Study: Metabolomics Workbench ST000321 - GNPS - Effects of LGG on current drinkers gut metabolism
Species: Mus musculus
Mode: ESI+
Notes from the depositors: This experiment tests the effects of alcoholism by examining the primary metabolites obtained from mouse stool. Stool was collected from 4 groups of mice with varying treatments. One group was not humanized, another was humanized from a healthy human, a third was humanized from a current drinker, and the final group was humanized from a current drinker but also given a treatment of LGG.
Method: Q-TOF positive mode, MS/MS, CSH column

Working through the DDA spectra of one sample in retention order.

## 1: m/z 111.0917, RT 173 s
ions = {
    96.067: 999,
    111.092: (609, "C6H11N2+ precursor"),
    56.052: 527,
    69.044: (270, "C3H5N2+ loss of C3H6"),
    81.058: 218,
    96.096: 215,
    107.977: 157,
    81.956: 101
}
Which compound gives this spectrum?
Ion formula C6H11N2+; adduct and structure open. Confidence 0.95.

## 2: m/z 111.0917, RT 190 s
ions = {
    96.068: 999,
    81.044: (479, "C4H5N2+ loss of C2H6"),
    56.049: (431, "C3H6N+ loss of C3H5N"),
    95.059: 330,
    111.093: 143,
    70.066: (102, "C4H8N+ loss of C2H3N"),
    56.074: 95,
    95.089: 95,
    40.959: 92,
    83.112: 75,
    60.991: 58,
    83.070: 55
}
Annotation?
Ion formula C6H11N2+; adduct and structure open. Class: Azoles. Confidence 1.00.

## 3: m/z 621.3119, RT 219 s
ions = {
    509.185: (999, "C25H35O7P2+"),
    621.309: (832, "C33H51O7P2+ precursor"),
    453.122: (338, "C21H27O7P2+"),
    223.051: (302, "C11H12O3P+"),
    279.112: (278, "C15H20O3P+"),
    271.204: (248, "C19H27O+"),
    335.179: 245,
    565.242: 203,
    215.143: (130, "C15H19O+"),
    433.151: (128, "C19H31O7P2+"),
    57.070: (123, "C4H9+"),
    397.063: 70,
    213.163: (58, "C16H21+")
}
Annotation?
Ion C33H51O7P2+, likely [M+H]+ of C33H50O7P2; structure open. Class: Benzene and substituted derivatives. Confidence 0.95.
Possible structures for C33H50O7P2 [M+H]+ (probability): CC(C)(C)c1ccc(OP2OCC3(CO2)COP(=O)(Oc2ccc(C(C)(C)C)cc2C(C)(C)C)OC3)c(C(C)(C)C)c1: 30% | CC(C)(C)c1ccc(OP2(=O)OCC3(CO2)COP(=O)(c2ccc(C(C)(C)C)cc2C(C)(C)C)OC3)c(C(C)(C)C)c1 (in silico): 4% | other: 66%

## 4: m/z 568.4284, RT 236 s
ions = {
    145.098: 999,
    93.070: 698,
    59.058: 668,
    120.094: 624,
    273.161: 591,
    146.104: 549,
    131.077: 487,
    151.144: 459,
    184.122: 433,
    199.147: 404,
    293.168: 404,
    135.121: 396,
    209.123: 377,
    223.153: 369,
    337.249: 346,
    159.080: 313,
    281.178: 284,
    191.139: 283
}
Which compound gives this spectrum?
No annotation.

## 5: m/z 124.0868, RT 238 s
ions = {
    42.034: (999, "C2H4N+ loss of C4H6N2"),
    54.034: (456, "C3H4N+ loss of C3H6N2"),
    83.062: 394,
    65.038: (325, "C5H5+ loss of CH5N3"),
    54.048: 167,
    124.090: 166,
    83.079: 134,
    82.073: 103,
    72.916: 92,
    83.110: 82
}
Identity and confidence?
Ion formula C6H10N3+; adduct and structure open. Class: Organonitrogen compounds. Confidence 1.00.

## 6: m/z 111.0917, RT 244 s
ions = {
    96.068: 999,
    56.050: (742, "C3H6N+ loss of C3H5N"),
    95.059: (334, "C5H7N2+ loss of CH4"),
    83.060: (219, "C4H7N2+ loss of C2H4"),
    81.046: 179,
    56.084: 166,
    111.088: 113,
    70.026: 78,
    81.106: 55,
    106.944: 45
}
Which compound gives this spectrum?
Ion formula C6H11N2+; adduct and structure open. Class: Azoles. Confidence 1.00.

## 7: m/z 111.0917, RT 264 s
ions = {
    96.068: 999,
    81.045: (376, "C4H5N2+ loss of C2H6"),
    56.048: 366,
    83.061: (255, "C4H7N2+ loss of C2H4"),
    95.057: 155,
    55.043: 153,
    80.011: 91,
    83.094: 73,
    86.116: 62,
    61.928: 61,
    48.015: 61
}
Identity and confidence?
Ion formula C6H11N2+; adduct and structure open. Class: Azoles. Confidence 1.00.

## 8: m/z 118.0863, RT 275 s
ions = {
    58.066: (999, "C3H8N+ loss of C2H4O2"),
    59.073: 482,
    78.994: 136,
    91.073: 96,
    61.959: 75
}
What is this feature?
Ion formula C5H12NO2+; adduct and structure open. Class: Carboxylic acids and derivatives. Confidence 1.00.

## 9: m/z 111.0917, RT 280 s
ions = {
    96.067: 999,
    56.050: (412, "C3H6N+ loss of C3H5N"),
    81.043: 355,
    111.093: 351,
    83.059: 341,
    95.059: (235, "C5H7N2+ loss of CH4"),
    42.032: 161,
    54.036: 129,
    82.055: 85,
    70.998: 53,
    92.929: 49
}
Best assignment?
Ion formula C6H11N2+; adduct and structure open. Class: Azoles. Confidence 1.00.

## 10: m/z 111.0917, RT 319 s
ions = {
    96.068: 999,
    56.051: 823,
    81.045: (424, "C4H5N2+ loss of C2H6"),
    111.091: (376, "C6H11N2+ precursor"),
    54.033: (230, "C3H4N+ loss of C3H7N"),
    63.000: 180,
    98.983: 129,
    42.033: (93, "C2H4N+ loss of C4H7N"),
    69.057: 79,
    70.073: 64,
    42.042: 63,
    81.083: 53
}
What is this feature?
Ion formula C6H11N2+; adduct and structure open. Class: Azoles. Confidence 1.00.

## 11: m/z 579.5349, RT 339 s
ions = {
    579.534: (999, "C37H71O4+ precursor"),
    57.070: (343, "C4H9+"),
    71.085: (339, "C5H11+"),
    253.251: (192, "C17H33O+"),
    95.087: 184,
    85.100: (141, "C6H13+"),
    111.116: (122, "C8H15+"),
    83.085: (118, "C6H11+"),
    109.101: (103, "C8H13+"),
    81.072: 94,
    67.055: 85,
    69.070: (74, "C5H9+"),
    123.116: (74, "C9H15+"),
    97.101: (64, "C7H13+"),
    137.132: (35, "C10H17+"),
    113.131: (26, "C8H17+"),
    127.149: 24,
    43.054: (16, "C3H7+")
}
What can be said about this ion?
Ion formula C37H71O4+; adduct and structure open. Class: Glycerolipids. Confidence 1.00.

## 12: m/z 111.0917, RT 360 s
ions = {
    56.049: (999, "C3H6N+ loss of C3H5N"),
    81.044: (831, "C4H5N2+ loss of C2H6"),
    111.091: (569, "C6H11N2+ precursor"),
    96.066: 515,
    95.062: 368,
    81.064: 272,
    83.065: 191,
    69.981: 91,
    56.088: 77,
    51.934: 70,
    104.857: 66,
    100.981: 64
}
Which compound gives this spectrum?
Ion formula C6H11N2+; adduct and structure open. Confidence 0.99.

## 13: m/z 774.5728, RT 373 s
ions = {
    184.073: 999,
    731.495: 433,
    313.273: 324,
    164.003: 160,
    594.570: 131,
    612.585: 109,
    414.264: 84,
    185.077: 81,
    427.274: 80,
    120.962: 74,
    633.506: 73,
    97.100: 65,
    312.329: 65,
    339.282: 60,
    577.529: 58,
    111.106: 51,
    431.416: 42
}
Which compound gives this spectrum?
Unassigned.

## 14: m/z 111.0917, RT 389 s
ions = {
    96.068: 999,
    56.049: (950, "C3H6N+ loss of C3H5N"),
    81.044: (438, "C4H5N2+ loss of C2H6"),
    68.048: 222,
    95.061: 150,
    83.064: 128,
    43.055: 115,
    111.089: 50,
    61.981: 50,
    48.924: 42
}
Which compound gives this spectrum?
Ion formula C6H11N2+; adduct and structure open. Class: Azoles. Confidence 1.00.

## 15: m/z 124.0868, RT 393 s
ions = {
    83.060: (999, "C4H7N2+ loss of C2H3N"),
    42.033: (663, "C2H4N+ loss of C4H6N2"),
    124.087: (518, "C6H10N3+ precursor"),
    66.030: 272,
    80.050: (150, "C5H6N+ loss of CH4N2"),
    97.073: 93,
    82.885: 87,
    109.958: 80
}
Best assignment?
Ion formula C6H10N3+; adduct and structure open. Confidence 1.00.

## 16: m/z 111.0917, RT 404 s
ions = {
    96.067: 999,
    111.091: (629, "C6H11N2+ precursor"),
    83.060: (432, "C4H7N2+ loss of C2H4"),
    96.090: 221,
    56.049: (198, "C3H6N+ loss of C3H5N"),
    96.113: 70,
    81.054: 60,
    56.076: 42
}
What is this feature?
Ion formula C6H11N2+; adduct and structure open. Class: Azoles. Confidence 1.00.

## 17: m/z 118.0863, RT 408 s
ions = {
    58.065: (999, "C3H8N+ loss of C2H4O2"),
    59.072: 452,
    118.084: 108
}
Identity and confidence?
Ion formula C5H12NO2+; adduct and structure open. Class: Carboxylic acids and derivatives. Confidence 1.00.

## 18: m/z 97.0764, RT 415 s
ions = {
    56.050: (999, "C3H6N+ loss of C2H3N"),
    42.033: (334, "C2H4N+ loss of C3H5N"),
    97.074: (131, "C5H9N2+ precursor"),
    41.039: (98, "C3H5+ loss of C2H4N2"),
    48.973: 52,
    87.094: 45,
    66.011: 43,
    63.063: 42,
    52.067: 42
}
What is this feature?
Ion formula C5H9N2+; adduct and structure open. Confidence 0.99.

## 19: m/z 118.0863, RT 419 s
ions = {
    58.065: (999, "C3H8N+ loss of C2H4O2"),
    59.074: 704,
    44.059: 195,
    116.088: 72,
    66.020: 72,
    116.070: 67
}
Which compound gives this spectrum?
Ion formula C5H12NO2+; adduct and structure open. Class: Carboxylic acids and derivatives. Confidence 1.00.

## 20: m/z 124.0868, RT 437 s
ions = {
    83.060: (999, "C4H7N2+ loss of C2H3N"),
    42.034: (915, "C2H4N+ loss of C4H6N2"),
    124.084: 460,
    83.079: 365,
    67.040: 262,
    42.052: 251,
    110.082: 238,
    119.078: 137,
    56.957: 122,
    67.065: 121,
    42.071: 114
}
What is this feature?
Ion formula C6H10N3+; adduct and structure open. Class: Organonitrogen compounds. Confidence 0.98.

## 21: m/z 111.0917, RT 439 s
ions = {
    96.068: 999,
    56.048: (447, "C3H6N+ loss of C3H5N"),
    81.042: 379,
    111.093: 244,
    83.057: 129,
    55.046: 71,
    96.113: 70,
    95.060: (70, "C5H7N2+ loss of CH4"),
    81.070: 64,
    67.030: (48, "C3H3N2+ loss of C3H8"),
    41.040: 46
}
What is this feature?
Ion formula C6H11N2+; adduct and structure open. Class: Azoles. Confidence 1.00.

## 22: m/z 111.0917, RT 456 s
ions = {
    56.049: (999, "C3H6N+ loss of C3H5N"),
    96.069: 821,
    81.043: 616,
    83.060: (582, "C4H7N2+ loss of C2H4"),
    43.020: 383,
    96.092: 139,
    65.036: 105,
    45.062: 81,
    96.130: 70
}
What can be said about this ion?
Ion formula C6H11N2+; adduct and structure open. Class: Azoles. Confidence 1.00.

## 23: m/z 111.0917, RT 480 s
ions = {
    96.068: 999,
    56.049: (617, "C3H6N+ loss of C3H5N"),
    81.043: 181,
    111.092: (169, "C6H11N2+ precursor"),
    57.043: (102, "C2H5N2+ loss of C4H6")
}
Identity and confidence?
Ion formula C6H11N2+; adduct and structure open. Class: Azoles. Confidence 1.00.

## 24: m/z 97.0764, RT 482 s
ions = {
    56.050: (999, "C3H6N+ loss of C2H3N"),
    42.034: (195, "C2H4N+ loss of C3H5N"),
    42.057: 54,
    72.071: 47
}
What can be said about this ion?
Ion formula C5H9N2+; adduct and structure open. Confidence 0.95.

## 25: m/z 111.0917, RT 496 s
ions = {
    96.068: 999,
    42.036: 577,
    81.044: (422, "C4H5N2+ loss of C2H6"),
    95.061: 376,
    56.049: (353, "C3H6N+ loss of C3H5N"),
    54.033: (205, "C3H4N+ loss of C3H7N"),
    83.061: (187, "C4H7N2+ loss of C2H4"),
    82.067: 98,
    54.059: 60,
    95.107: 41
}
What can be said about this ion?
Ion formula C6H11N2+; adduct and structure open. Class: Azoles. Confidence 1.00.

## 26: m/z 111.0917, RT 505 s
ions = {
    96.068: 999,
    95.060: (480, "C5H7N2+ loss of CH4"),
    81.044: (447, "C4H5N2+ loss of C2H6"),
    56.049: (251, "C3H6N+ loss of C3H5N"),
    54.037: 183,
    111.090: (98, "C6H11N2+ precursor"),
    96.134: 84,
    72.981: 75,
    76.101: 72,
    95.112: 45,
    44.985: 42
}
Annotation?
Ion formula C6H11N2+; adduct and structure open. Class: Azoles. Confidence 1.00.

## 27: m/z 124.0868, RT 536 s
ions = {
    83.061: (999, "C4H7N2+ loss of C2H3N"),
    42.034: (573, "C2H4N+ loss of C4H6N2"),
    80.059: 228,
    56.062: 195,
    56.048: 179,
    124.089: 138,
    42.056: 120,
    118.879: 113,
    122.056: 110,
    51.020: 110,
    79.111: 95
}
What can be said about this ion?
Ion formula C6H10N3+; adduct and structure open. Class: Organonitrogen compounds. Confidence 1.00.

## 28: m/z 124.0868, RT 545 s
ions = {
    83.059: (999, "C4H7N2+ loss of C2H3N"),
    42.034: (551, "C2H4N+ loss of C4H6N2"),
    43.023: 426,
    93.056: 382,
    117.117: 296,
    91.062: 161,
    106.072: 150,
    108.937: 78,
    109.923: 74,
    98.994: 69
}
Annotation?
Ion formula C6H10N3+; adduct and structure open. Class: Organonitrogen compounds. Confidence 0.97.

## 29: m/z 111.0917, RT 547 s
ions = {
    96.069: 999,
    56.053: 494,
    81.045: (458, "C4H5N2+ loss of C2H6"),
    111.093: 334,
    83.060: (165, "C4H7N2+ loss of C2H4"),
    95.063: 91,
    83.083: 67,
    96.112: 63,
    54.033: (48, "C3H4N+ loss of C3H7N"),
    68.057: 46,
    82.921: 43
}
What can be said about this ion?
Ion formula C6H11N2+; adduct and structure open. Class: Azoles. Confidence 1.00.
